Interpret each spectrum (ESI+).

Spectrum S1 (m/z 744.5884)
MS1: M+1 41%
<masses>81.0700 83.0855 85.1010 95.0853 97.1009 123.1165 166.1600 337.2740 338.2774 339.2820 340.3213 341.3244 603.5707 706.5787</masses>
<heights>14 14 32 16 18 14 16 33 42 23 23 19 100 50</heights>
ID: C42H83NO7P+; most likely C42H82NO7P as [M+H]+. No structure assigned. Class: Glycerophospholipids. Confidence 0.92. Observed at 16.3 min. Energy setting: 30.
Assigned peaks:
81.0700 C6H9+
83.0855 C6H11+
85.1010 C6H13+
95.0853 C7H11+
97.1009 C7H13+
123.1165 C9H15+
340.3213 C21H42NO2+
603.5707 C40H75O3+

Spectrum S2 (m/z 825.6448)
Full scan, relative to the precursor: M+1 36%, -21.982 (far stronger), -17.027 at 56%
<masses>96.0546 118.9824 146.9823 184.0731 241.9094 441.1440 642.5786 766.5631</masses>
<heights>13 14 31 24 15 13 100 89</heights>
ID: [M+Na]+ of SM 40:1;O3, C45H91N2O7P. Confidence 0.94. Observed at 16.3 min. Energy setting: 30.
Assigned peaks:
146.9823 C2H5NaO4P+
642.5786 C40H77NNaO3+

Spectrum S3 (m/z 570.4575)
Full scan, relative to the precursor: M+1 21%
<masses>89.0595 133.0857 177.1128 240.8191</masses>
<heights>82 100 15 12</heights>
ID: C29H64NO9+; most likely C29H60O9 as [M+NH4]+. No structure assigned. Confidence 0.94. Observed at 16.3 min. Energy setting: 30.
Candidates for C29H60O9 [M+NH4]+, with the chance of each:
CCCCCCCCCCCC(C)OCCOCCOCCOCCOCCOCCOCCOCCO: 0.26
CCCCCCCCCCCCCOCCOCCOCCOCCOCCOCCOCCOCCO: 0.14
CCCCCCCCCCC(CC)OCCOCCOCCOCCOCCOCCOCCOCCO (in silico): 0.04
CCCCCCC(CCCCCC)OCCOCCOCCOCCOCCOCCOCCOCCO (in silico): 0.03
none of these: 0.53
Assigned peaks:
89.0595 C4H9O2+
133.0857 C6H13O3+
177.1128 C8H17O4+

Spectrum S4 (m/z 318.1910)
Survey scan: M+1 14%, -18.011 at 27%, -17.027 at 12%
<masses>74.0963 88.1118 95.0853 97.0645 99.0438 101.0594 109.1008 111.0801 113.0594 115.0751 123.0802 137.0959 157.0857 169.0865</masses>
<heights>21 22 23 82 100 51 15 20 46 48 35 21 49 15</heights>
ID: The ion is C15H28NO6+. Confidence 0.98. Observed at 16.2 min. Energy setting: 30.
Assigned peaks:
95.0853 C7H11+
97.0645 C6H9O+
99.0438 C5H7O2+
101.0594 C5H9O2+
109.1008 C8H13+
111.0801 C7H11O+
113.0594 C6H9O2+
115.0751 C6H11O2+
123.0802 C8H11O+
137.0959 C9H13O+
157.0857 C8H13O3+
169.0865 C9H13O3+

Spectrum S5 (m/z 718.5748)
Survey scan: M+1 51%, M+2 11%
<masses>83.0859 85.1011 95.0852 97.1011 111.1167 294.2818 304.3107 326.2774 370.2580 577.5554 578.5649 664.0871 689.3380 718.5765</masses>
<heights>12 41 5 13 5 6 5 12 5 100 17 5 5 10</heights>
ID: The ion is C40H81NO7P+. Confidence 0.99. Observed at 16.3 min. Energy setting: 30.
Assigned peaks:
83.0859 C6H11+
85.1011 C6H13+
95.0852 C7H11+
97.1011 C7H13+
111.1167 C8H15+
577.5554 C38H73O3+
718.5765 C40H81NO7P+ (precursor)

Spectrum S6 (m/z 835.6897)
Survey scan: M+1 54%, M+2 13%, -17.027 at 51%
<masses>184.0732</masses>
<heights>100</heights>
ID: The ion is C46H96N2O8P+. Class: Glycerophospholipids. Confidence 0.99. Observed at 16.3 min. Energy setting: 30.
Assigned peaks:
184.0732 C5H15NO4P+

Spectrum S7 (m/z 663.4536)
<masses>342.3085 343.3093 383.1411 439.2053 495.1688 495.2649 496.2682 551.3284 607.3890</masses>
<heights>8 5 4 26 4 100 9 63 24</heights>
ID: Putatively Tris(2,4-di-tert-butylphenyl)phosphate (C42H63O4P, [M+H]+): CC(C)(C)c1ccc(OP(=O)(Oc2ccc(C(C)(C)C)cc2C(C)(C)C)Oc2ccc(C(C)(C)C)cc2C(C)(C)C)c(C(C)(C)C)c1. Belongs to Organic phosphoric acids and derivatives. Observed at 16.3 min. Energy setting: 30.
Assigned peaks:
495.2649 C30H40O4P+
551.3284 C34H48O4P+
607.3890 C38H56O4P+ (C4H8 lost)

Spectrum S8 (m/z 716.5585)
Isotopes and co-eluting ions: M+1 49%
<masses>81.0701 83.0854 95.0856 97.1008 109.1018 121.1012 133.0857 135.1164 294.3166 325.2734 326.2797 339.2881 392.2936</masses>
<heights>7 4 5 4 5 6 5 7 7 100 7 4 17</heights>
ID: The ion is C40H79NO7P+. Class: Glycerophospholipids. Confidence 0.99. Observed at 16.3 min. Energy setting: 30.
Assigned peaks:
81.0701 C6H9+
83.0854 C6H11+
95.0856 C7H11+
97.1008 C7H13+
109.1018 C8H13+
121.1012 C9H13+
135.1164 C10H15+
325.2734 C20H37O3+
339.2881 C21H39O3+
392.2936 C27H38NO+

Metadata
Source: Caenorhabditis elegans
MS platform: Thermo Orbitrap ID-X Tribrid
Study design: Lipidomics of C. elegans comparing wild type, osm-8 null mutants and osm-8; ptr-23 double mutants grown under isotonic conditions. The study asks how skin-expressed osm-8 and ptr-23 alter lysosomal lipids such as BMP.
Sample: method: positive mode lipidomics, C18; material: whole worms (day 1 adults); medium: NGM plates with OP50, 51 mM NaCl; genotype: osm-8(dr170) ptr-23(dr180) double mutant; time: day 1 adult
Project: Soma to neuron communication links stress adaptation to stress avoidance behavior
